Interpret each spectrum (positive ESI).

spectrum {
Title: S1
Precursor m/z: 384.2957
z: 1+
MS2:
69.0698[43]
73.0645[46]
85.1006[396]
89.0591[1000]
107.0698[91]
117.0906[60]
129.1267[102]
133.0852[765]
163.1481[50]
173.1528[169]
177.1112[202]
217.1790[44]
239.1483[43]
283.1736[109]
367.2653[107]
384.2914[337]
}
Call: Ion C18H42NO7+, likely [M+NH4]+ of C18H38O7; structure open. Likely class: Organooxygen compounds. Estimated probability 0.96. tR 7.2 min.
Possible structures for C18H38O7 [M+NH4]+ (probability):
- CCCCCCOCCOCCOCCOCCOCCOCCO, p=16%
- CCC(C)CCOCCOCCOCCOCCOCCOCCO, p=10%
- CC(C)CCCOCCOCCOCCOCCOCCOCCO (in silico), p=4%
- something else, p=70%
Peak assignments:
- 384.2914 C18H42NO7+ precursor
- 283.1736 C12H27O7+ (C6H15N lost)
- 239.1483 C10H23O6+ (C8H19NO lost)
- 177.1112 C8H17O4+
- 173.1528 C10H21O2+
- 163.1481 C12H19+
- 133.0852 C6H13O3+
- 129.1267 C8H17O+
- 117.0906 C6H13O2+
- 107.0698 C4H11O3+
- 89.0591 C4H9O2+
- 85.1006 C6H13+
- 73.0645 C4H9O+
- 69.0698 C5H9+

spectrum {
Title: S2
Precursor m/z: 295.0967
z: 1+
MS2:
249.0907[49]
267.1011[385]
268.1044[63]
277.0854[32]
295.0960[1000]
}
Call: Ion formula C18H15O4+; adduct and structure open. Estimated probability 1.00. tR 5.8 min.
Peak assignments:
- 295.0960 C18H15O4+ precursor
- 277.0854 C18H13O3+ (H2O lost)
- 267.1011 C17H15O3+ (CO lost)
- 249.0907 C17H13O2+ (CH2O2 lost)

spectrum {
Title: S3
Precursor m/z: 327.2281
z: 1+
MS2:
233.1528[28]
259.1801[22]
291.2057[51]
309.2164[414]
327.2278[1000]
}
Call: Ion formula C17H31N2O4+; adduct and structure open. Estimated probability 1.00. tR 5.6 min.
Peak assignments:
- 327.2278 C17H31N2O4+ precursor
- 309.2164 C17H29N2O3+ (H2O lost)
- 291.2057 C17H27N2O2+ (2 H2O lost)
- 259.1801 C16H23N2O+ (CH8O3 lost)
- 233.1528 C15H21O2+ (C2H10N2O2 lost)

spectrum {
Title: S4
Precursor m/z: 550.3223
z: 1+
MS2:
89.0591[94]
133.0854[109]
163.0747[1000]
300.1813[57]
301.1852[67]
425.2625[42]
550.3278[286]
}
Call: Ion C26H48NO11+, likely [M+NH4]+ of C26H44O11; structure open. Estimated probability 0.99. tR 6.3 min.
Possible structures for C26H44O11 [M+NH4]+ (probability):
- O=C(Cc1ccccc1)OCCOCCOCCOCCOCCOCCOCCOCCOCCO (in silico), p=21%
- something else, p=79%
Peak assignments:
- 163.0747 C10H11O2+
- 133.0854 C6H13O3+
- 89.0591 C4H9O2+

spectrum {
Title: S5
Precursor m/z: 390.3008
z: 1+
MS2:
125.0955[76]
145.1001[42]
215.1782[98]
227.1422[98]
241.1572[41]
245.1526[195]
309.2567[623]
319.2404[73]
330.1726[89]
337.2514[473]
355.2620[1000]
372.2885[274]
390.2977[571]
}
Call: Ion formula C24H40NO3+; adduct and structure open. Estimated probability 0.98. tR 6.1 min.
Peak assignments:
- 390.2977 C24H40NO3+ precursor
- 372.2885 C24H38NO2+ (H2O lost)
- 355.2620 C24H35O2+ (H2O + NH3 lost)
- 337.2514 C24H33O+ (2 H2O + NH3 lost)
- 319.2404 C24H31+ (H9NO3 lost)
- 309.2567 C23H33+ (CH7NO3 lost)
- 245.1526 C16H21O2+ (C8H19NO lost)
- 215.1782 C16H23+ (C8H17NO3 lost)
- 145.1001 C11H13+
- 125.0955 C8H13O+

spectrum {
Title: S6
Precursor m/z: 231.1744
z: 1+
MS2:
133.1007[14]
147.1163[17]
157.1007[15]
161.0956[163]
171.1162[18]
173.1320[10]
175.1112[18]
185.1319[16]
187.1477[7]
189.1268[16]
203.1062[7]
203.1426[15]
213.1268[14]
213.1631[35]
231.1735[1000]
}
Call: Ion formula C16H23O+; adduct and structure open. Estimated probability 0.99. tR 8.0 min.
Peak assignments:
- 231.1735 C16H23O+ precursor
- 213.1631 C16H21+ (H2O lost)
- 203.1426 C14H19O+ (C2H4 lost)
- 189.1268 C13H17O+ (C3H6 lost)
- 187.1477 C14H19+ (C2H4O lost)
- 185.1319 C14H17+ (C2H6O lost)
- 175.1112 C12H15O+ (C4H8 lost)
- 173.1320 C13H17+ (C3H6O lost)
- 171.1162 C13H15+ (C3H8O lost)
- 161.0956 C11H13O+ (C5H10 lost)
- 157.1007 C12H13+ (C4H10O lost)
- 147.1163 C11H15+ (C5H8O lost)
- 133.1007 C10H13+ (C6H10O lost)

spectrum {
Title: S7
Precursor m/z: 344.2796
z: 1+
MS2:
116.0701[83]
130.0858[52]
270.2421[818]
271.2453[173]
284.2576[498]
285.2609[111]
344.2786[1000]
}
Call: Ion formula C19H38NO4+; adduct and structure open. Likely class: Carboxylic acids and derivatives. Estimated probability 1.00. tR 8.3 min.
Peak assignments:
- 344.2786 C19H38NO4+ precursor
- 284.2576 C17H34NO2+ (C2H4O2 lost)
- 270.2421 C16H32NO2+ (C3H6O2 lost)
- 130.0858 C6H12NO2+
- 116.0701 C5H10NO2+

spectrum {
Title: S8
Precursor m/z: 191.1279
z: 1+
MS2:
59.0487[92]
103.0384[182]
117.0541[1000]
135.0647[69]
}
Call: Ion C9H19O4+, likely [M+H]+ of C9H18O4; structure open. Estimated probability 0.95. tR 6.1 min.
Peak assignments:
- 135.0647 C5H11O4+ (C4H8 lost)
- 117.0541 C5H9O3+ (C4H10O lost)
- 103.0384 C4H7O3+ (C5H12O lost)
- 59.0487 C3H7O+ (C6H12O3 lost)

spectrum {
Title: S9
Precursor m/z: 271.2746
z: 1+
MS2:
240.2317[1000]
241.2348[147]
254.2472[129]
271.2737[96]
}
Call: Ion C16H35N2O+, likely [M+H]+ of C16H34N2O; structure open. Estimated probability 1.00. tR 7.4 min.
Possible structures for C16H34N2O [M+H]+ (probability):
- N-[3-(methylamino)propyl]dodecanamide, CCCCCCCCCCCC(=O)NCCCNC, p=30%
- N-(3-aminopropyl)-N-methyldodecanamide, CCCCCCCCCCCC(=O)N(C)CCCN, p=7%
- something else, p=63%
Peak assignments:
- 271.2737 C16H35N2O+ precursor
- 254.2472 C16H32NO+ (NH3 lost)
- 240.2317 C15H30NO+ (CH5N lost)

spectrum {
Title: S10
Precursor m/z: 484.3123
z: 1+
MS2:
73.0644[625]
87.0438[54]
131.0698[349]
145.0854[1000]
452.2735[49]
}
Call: Ion C22H46NO10+, likely [M+NH4]+ of C22H42O10; structure open. Estimated probability 0.90. tR 8.4 min.
Peak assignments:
- 145.0854 C7H13O3+
- 131.0698 C6H11O3+
- 87.0438 C4H7O2+
- 73.0644 C4H9O+

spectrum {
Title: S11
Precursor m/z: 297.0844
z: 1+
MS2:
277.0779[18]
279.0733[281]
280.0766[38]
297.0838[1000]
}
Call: Flunixin, Cc1c(Nc2ncccc2C(=O)O)cccc1C(F)(F)F; C14H11F3N2O2, [M+H]+. No standard was run. Estimated probability 0.96. tR 7.2 min.
Possible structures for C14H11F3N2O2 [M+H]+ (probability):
- Flunixin, Cc1c(Nc2ncccc2C(=O)O)cccc1C(F)(F)F, p=96%
- something else, p=4%
Peak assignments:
- 297.0838 C14H12F3N2O2+ precursor
- 279.0733 C14H10F3N2O+ (H2O lost)
- 277.0779 C14H11F2N2O2+ (HF lost)

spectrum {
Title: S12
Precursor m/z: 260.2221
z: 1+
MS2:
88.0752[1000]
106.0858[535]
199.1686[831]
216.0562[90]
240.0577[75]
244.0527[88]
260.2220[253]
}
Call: Ion C14H30NO3+, likely [M+H]+ of C14H29NO3; structure open. Estimated probability 0.99. tR 7.3 min.
Possible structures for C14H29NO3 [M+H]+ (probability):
- N,N-bis(2-hydroxyethyl)decanamide, CCCCCCCCCC(=O)N(CCO)CCO, p=30%
- 2-(2-hydroxyethylamino)ethyl decanoate, CCCCCCCCCC(=O)OCCNCCO, p=9%
- something else, p=61%
Peak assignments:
- 260.2220 C14H30NO3+ precursor
- 199.1686 C12H23O2+ (C2H7NO lost)
- 106.0858 C4H12NO2+ (C10H18O lost)
- 88.0752 C4H10NO+ (C10H20O2 lost)

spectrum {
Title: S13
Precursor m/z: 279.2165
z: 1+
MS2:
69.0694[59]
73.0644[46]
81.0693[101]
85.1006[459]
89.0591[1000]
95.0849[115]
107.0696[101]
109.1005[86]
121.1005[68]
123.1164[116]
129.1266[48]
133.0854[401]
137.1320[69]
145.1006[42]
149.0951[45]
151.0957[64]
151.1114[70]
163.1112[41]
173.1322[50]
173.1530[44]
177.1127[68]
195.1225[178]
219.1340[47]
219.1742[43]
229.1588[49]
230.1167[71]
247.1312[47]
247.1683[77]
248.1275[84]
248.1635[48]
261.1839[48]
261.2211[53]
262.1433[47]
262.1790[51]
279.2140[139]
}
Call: Ion C14H31O5+, likely [M+H]+ of C14H30O5; structure open. Estimated probability 0.94. tR 7.0 min.
Peak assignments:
- 279.2140 C14H31O5+ precursor
- 195.1225 C8H19O5+ (C6H12 lost)
- 173.1530 C10H21O2+ (C4H10O3 lost)
- 163.1112 C11H15O+ (C3H16O4 lost)
- 151.1114 C10H15O+ (C4H16O4 lost)
- 151.0957 C6H15O4+ (C8H16O lost)
- 149.0951 C10H13O+ (C4H18O4 lost)
- 145.1006 C11H13+ (C3H18O5 lost)
- 137.1320 C10H17+ (C4H14O5 lost)
- 133.0854 C6H13O3+ (C8H18O2 lost)
- 129.1266 C8H17O+ (C6H14O4 lost)
- 123.1164 C9H15+ (C5H16O5 lost)
- 121.1005 C9H13+ (C5H18O5 lost)
- 109.1005 C8H13+ (C6H18O5 lost)
- 107.0696 C4H11O3+ (C10H20O2 lost)
- 95.0849 C7H11+ (C7H20O5 lost)
- 89.0591 C4H9O2+ (C10H22O3 lost)
- 85.1006 C6H13+ (C8H18O5 lost)
- 81.0693 C6H9+ (C8H22O5 lost)
- 73.0644 C4H9O+
- 69.0694 C5H9+

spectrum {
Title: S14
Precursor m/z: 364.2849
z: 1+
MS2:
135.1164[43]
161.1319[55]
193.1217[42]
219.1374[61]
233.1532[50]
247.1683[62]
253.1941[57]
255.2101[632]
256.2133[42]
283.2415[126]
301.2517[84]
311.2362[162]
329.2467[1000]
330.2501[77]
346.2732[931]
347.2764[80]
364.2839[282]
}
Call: Ion formula C22H38NO3+; adduct and structure open. Estimated probability 1.00. tR 6.0 min.
Peak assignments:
- 364.2839 C22H38NO3+ precursor
- 346.2732 C22H36NO2+ (H2O lost)
- 329.2467 C22H33O2+ (H2O + NH3 lost)
- 311.2362 C22H31O+ (2 H2O + NH3 lost)
- 301.2517 C21H33O+ (CH5NO2 lost)
- 283.2415 C21H31+ (CH7NO3 lost)
- 255.2101 C19H27+ (C3H11NO3 lost)
- 253.1941 C19H25+ (C3H13NO3 lost)
- 247.1683 C16H23O2+ (C6H15NO lost)
- 233.1532 C15H21O2+ (C7H17NO lost)
- 219.1374 C14H19O2+ (C8H19NO lost)
- 193.1217 C12H17O2+ (C10H21NO lost)
- 161.1319 C12H17+
- 135.1164 C10H15+

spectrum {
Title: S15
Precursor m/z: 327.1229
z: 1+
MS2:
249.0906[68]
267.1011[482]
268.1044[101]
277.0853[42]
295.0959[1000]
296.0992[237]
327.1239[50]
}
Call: Ion formula C19H19O5+; adduct and structure open. Estimated probability 0.99. tR 5.8 min.
Peak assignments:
- 327.1239 C19H19O5+ precursor
- 295.0959 C18H15O4+ (CH4O lost)
- 277.0853 C18H13O3+ (CH6O2 lost)
- 267.1011 C17H15O3+ (C2H4O2 lost)
- 249.0906 C17H13O2+ (C2H6O3 lost)

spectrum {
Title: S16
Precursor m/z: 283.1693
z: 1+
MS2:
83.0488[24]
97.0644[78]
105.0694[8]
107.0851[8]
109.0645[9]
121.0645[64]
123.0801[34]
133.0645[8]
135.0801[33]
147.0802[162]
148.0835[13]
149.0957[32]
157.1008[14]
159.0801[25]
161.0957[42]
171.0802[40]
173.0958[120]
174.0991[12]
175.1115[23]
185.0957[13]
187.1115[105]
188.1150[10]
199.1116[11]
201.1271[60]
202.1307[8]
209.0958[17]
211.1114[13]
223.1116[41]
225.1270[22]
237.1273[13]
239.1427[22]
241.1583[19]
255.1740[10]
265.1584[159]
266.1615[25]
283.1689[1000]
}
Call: Ion formula C19H23O2+; adduct and structure open. Estimated probability 1.00. tR 5.7 min.
Possible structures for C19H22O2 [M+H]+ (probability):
- CC12C=CC(=O)C=C1CCC1=C2CCC2(C)C(=O)CCC12, p=30%
- something else, p=70%
Peak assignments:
- 283.1689 C19H23O2+ precursor
- 265.1584 C19H21O+ (H2O lost)
- 255.1740 C18H23O+ (CO lost)
- 241.1583 C17H21O+ (C2H2O lost)
- 239.1427 C17H19O+ (C2H4O lost)
- 237.1273 C17H17O+ (C2H6O lost)
- 225.1270 C16H17O+ (C3H6O lost)
- 223.1116 C16H15O+ (C3H8O lost)
- 211.1114 C15H15O+ (C4H8O lost)
- 209.0958 C15H13O+ (C4H10O lost)
- 201.1271 C14H17O+ (C5H6O lost)
- 199.1116 C14H15O+ (C5H8O lost)
- 187.1115 C13H15O+ (C6H8O lost)
- 185.0957 C13H13O+ (C6H10O lost)
- 175.1115 C12H15O+ (C7H8O lost)
- 173.0958 C12H13O+ (C7H10O lost)
- 171.0802 C12H11O+ (C7H12O lost)
- 161.0957 C11H13O+ (C8H10O lost)
- 159.0801 C11H11O+ (C8H12O lost)
- 157.1008 C12H13+ (C7H10O2 lost)
- 149.0957 C10H13O+ (C9H10O lost)
- 147.0802 C10H11O+ (C9H12O lost)
- 135.0801 C9H11O+ (C10H12O lost)
- 133.0645 C9H9O+ (C10H14O lost)
- 123.0801 C8H11O+ (C11H12O lost)
- 121.0645 C8H9O+ (C11H14O lost)
- 109.0645 C7H9O+ (C12H14O lost)
- 107.0851 C8H11+ (C11H12O2 lost)
- 105.0694 C8H9+ (C11H14O2 lost)
- 97.0644 C6H9O+ (C13H14O lost)
- 83.0488 C5H7O+

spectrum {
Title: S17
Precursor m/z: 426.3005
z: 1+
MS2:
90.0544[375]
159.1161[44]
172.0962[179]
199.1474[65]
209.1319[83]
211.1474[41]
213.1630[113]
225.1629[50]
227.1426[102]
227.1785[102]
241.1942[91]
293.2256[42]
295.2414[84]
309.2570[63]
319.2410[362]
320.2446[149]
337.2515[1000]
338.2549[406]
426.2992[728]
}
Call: Ion formula C27H40NO3+; adduct and structure open. Estimated probability 0.94. tR 7.4 min.
Peak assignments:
- 426.2992 C27H40NO3+ precursor
- 337.2515 C24H33O+ (C3H7NO2 lost)
- 319.2410 C24H31+ (C3H9NO3 lost)
- 309.2570 C23H33+ (C4H7NO3 lost)
- 295.2414 C22H31+ (C5H9NO3 lost)
- 293.2256 C22H29+ (C5H11NO3 lost)
- 241.1942 C18H25+ (C9H15NO3 lost)
- 227.1785 C17H23+ (C10H17NO3 lost)
- 227.1426 C16H19O+ (C11H21NO2 lost)
- 225.1629 C17H21+
- 213.1630 C16H21+
- 211.1474 C16H19+
- 209.1319 C16H17+
- 199.1474 C15H19+
- 172.0962 C8H14NO3+
- 159.1161 C12H15+
- 90.0544 C3H8NO2+

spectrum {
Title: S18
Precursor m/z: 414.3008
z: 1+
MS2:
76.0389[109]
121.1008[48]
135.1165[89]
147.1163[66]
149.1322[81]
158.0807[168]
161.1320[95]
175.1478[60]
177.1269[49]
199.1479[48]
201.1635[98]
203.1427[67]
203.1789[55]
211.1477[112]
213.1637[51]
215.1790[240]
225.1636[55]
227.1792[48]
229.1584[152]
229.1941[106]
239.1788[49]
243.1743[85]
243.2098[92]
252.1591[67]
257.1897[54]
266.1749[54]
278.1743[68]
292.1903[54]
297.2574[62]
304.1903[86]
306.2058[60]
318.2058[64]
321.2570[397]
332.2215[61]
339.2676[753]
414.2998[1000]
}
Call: Ion formula C26H40NO3+; adduct and structure open. Estimated probability 1.00. tR 8.0 min.
Peak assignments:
- 414.2998 C26H40NO3+ precursor
- 339.2676 C24H35O+ (C2H5NO2 lost)
- 332.2215 C20H30NO3+ (C6H10 lost)
- 321.2570 C24H33+ (C2H7NO3 lost)
- 318.2058 C19H28NO3+ (C7H12 lost)
- 306.2058 C18H28NO3+ (C8H12 lost)
- 304.1903 C18H26NO3+ (C8H14 lost)
- 297.2574 C22H33+ (C4H7NO3 lost)
- 292.1903 C17H26NO3+ (C9H14 lost)
- 278.1743 C16H24NO3+ (C10H16 lost)
- 266.1749 C15H24NO3+ (C11H16 lost)
- 257.1897 C18H25O+ (C8H15NO2 lost)
- 252.1591 C14H22NO3+ (C12H18 lost)
- 243.2098 C18H27+ (C8H13NO3 lost)
- 243.1743 C17H23O+ (C9H17NO2 lost)
- 239.1788 C18H23+ (C8H17NO3 lost)
- 229.1941 C17H25+ (C9H15NO3 lost)
- 229.1584 C16H21O+ (C10H19NO2 lost)
- 227.1792 C17H23+ (C9H17NO3 lost)
- 225.1636 C17H21+ (C9H19NO3 lost)
- 215.1790 C16H23+ (C10H17NO3 lost)
- 213.1637 C16H21+
- 211.1477 C16H19+
- 203.1789 C15H23+
- 203.1427 C14H19O+
- 201.1635 C15H21+
- 199.1479 C15H19+
- 177.1269 C12H17O+
- 175.1478 C13H19+
- 161.1320 C12H17+
- 158.0807 C7H12NO3+
- 149.1322 C11H17+
- 147.1163 C11H15+
- 135.1165 C10H15+
- 121.1008 C9H13+
- 76.0389 C2H6NO2+

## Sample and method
Source given for the study: environmental samples
Mass spectrometer: LTQ Orbitrap Elite
Material: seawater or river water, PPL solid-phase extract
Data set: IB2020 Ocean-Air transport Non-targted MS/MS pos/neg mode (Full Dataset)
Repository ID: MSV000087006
